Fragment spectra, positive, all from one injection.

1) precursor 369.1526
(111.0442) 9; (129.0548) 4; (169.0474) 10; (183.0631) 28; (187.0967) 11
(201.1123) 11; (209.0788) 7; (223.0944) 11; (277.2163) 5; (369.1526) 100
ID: Likely formula C16H26O8 ([M+Na]+, ion C16H26NaO8+). Likely class: Carboxylic acids and derivatives. Confidence 0.99. RT = 450 s

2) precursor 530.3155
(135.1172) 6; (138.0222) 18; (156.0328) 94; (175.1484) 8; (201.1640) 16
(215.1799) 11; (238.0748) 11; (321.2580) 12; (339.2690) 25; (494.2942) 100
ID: Level 3: related to the [M+H]+ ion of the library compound, CC(CCC(=O)NC(CCS(=O)(=O)O)C(=O)O)C1CCC2C3C(O)CC4CC(O)CCC4(C)C3CCC12C, with -CO (-27.9949 Da). 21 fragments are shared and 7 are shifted. Likely C27H47NO7S, observed as [M+H]+. The link is tentative. RT = 454 s

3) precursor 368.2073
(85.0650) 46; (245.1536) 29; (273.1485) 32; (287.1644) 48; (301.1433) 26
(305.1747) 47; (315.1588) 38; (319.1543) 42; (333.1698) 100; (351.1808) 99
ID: Likely formula C19H26O6 ([M+NH4]+, ion C19H30NO6+). Confidence 0.95. RT = 455 s

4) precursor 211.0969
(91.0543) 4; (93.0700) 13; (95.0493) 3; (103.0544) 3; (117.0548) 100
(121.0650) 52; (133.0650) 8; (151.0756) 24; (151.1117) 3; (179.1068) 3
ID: Composition C11H15O4+; not identified further. Likely class: Phenol ethers. Confidence 1.00. RT = 456 s

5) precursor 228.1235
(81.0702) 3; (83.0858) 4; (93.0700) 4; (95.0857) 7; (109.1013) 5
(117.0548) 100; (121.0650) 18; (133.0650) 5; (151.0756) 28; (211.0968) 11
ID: Composition C11H18NO4+; not identified further. Likely class: Phenol ethers. Confidence 1.00. RT = 458 s

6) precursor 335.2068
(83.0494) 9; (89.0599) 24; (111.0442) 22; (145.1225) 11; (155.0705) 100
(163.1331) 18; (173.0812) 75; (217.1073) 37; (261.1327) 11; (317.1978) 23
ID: Likely formula C16H30O7 ([M+H]+, ion C16H31O7+). Likely class: Fatty Acyls. Confidence 0.96. RT = 458 s

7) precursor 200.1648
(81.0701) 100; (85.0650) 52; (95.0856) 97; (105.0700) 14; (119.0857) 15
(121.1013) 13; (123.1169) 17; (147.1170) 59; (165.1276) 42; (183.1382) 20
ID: Composition C11H22NO2+; not identified further. Confidence 0.96. RT = 459 s

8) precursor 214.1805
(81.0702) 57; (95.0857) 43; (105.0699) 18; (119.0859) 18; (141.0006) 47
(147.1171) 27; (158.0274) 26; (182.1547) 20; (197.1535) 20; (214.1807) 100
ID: Likely formula C12H23NO2 ([M+H]+, ion C12H24NO2+). Confidence 0.93. RT = 461 s

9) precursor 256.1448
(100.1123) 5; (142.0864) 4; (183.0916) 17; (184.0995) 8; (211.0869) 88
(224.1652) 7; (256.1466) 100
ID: Likely formula C15H17N3O ([M+H]+, ion C15H18N3O+). Confidence 0.74. RT = 462 s

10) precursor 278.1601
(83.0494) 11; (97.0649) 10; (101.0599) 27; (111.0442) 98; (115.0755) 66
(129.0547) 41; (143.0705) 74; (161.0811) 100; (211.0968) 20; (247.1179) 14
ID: Composition C12H24NO6+; not identified further. Confidence 1.00. RT = 462 s

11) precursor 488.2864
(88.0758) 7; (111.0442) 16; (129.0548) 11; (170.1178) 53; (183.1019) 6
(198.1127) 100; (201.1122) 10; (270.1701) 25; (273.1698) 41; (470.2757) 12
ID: Best ion formula, uncertain: C24H42NO9+. Confidence 0.68. RT = 464 s

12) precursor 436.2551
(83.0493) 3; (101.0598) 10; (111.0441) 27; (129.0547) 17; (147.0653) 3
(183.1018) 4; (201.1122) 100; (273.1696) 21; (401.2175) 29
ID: Composition C20H38NO9+; not identified further. Likely class: Hydroxy acids and derivatives. Confidence 1.00. RT = 465 s

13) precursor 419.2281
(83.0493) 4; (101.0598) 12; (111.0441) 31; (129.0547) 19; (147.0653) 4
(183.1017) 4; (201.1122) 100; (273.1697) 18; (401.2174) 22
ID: Tentative: (AA-BD)2 linear (C20H34O9, [M+H]+), O=C(O)CCCCC(=O)OCCCCOC(=O)CCCCC(=O)OCCCCO, or a close isomer. RT = 465 s

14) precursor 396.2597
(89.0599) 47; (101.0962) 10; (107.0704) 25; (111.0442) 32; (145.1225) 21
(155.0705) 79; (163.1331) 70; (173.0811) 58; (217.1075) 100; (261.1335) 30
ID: Likely formula C18H34O8 ([M+NH4]+, ion C18H38NO8+). Confidence 1.00. RT = 466 s.
Candidates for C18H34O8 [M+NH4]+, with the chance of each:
- CCCCOCCOCCOC(=O)CCCCC(=O)OCCOCCO (in silico) 0.19
- something else 0.81

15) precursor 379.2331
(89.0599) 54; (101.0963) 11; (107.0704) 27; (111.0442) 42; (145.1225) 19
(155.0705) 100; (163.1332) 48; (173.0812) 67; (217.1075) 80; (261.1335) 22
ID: Likely formula C18H34O8 ([M+H]+, ion C18H35O8+). Confidence 1.00. RT = 466 s.
Candidates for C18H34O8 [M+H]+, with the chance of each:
- CCCCOCCOCCOC(=O)CCCCC(=O)OCCOCCO (in silico) 0.17
- CCCCOCCOCCOCCOCCOC(=O)CCCCC(=O)O 0.04
- something else 0.79

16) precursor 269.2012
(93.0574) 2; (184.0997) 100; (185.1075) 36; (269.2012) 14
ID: 6PPD, C18H24N2, [M+H]+, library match (level 2). SMILES CC(C)CC(C)Nc1ccc(Nc2ccccc2)cc1. RT = 467 s

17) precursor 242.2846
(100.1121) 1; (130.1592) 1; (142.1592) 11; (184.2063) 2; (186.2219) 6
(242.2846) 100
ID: Tetrabutylammonium, C16H36N, [M]+, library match (level 2). SMILES C(C)CC[N+](CCCC)(CCCC)CCCC. RT = 472 s

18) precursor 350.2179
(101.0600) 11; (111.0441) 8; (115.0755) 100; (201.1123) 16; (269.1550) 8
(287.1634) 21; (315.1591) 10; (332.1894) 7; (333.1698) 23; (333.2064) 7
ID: Likely formula C16H28O7 ([M+NH4]+, ion C16H32NO7+). Confidence 0.94. RT = 472 s

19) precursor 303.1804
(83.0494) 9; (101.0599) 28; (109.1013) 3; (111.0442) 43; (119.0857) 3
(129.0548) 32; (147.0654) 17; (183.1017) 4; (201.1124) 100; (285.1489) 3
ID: Likely formula C15H26O6 ([M+H]+, ion C15H27O6+). Likely class: Fatty Acyls. Confidence 0.97. RT = 475 s

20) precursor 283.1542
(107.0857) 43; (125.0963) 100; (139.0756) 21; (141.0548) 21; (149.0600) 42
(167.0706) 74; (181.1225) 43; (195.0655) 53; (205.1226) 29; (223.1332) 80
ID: Composition C15H23O5+; not identified further. Confidence 1.00. RT = 477 s

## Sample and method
Source given for the study: environmental samples
Mass spectrometer: Q Exactive
Sample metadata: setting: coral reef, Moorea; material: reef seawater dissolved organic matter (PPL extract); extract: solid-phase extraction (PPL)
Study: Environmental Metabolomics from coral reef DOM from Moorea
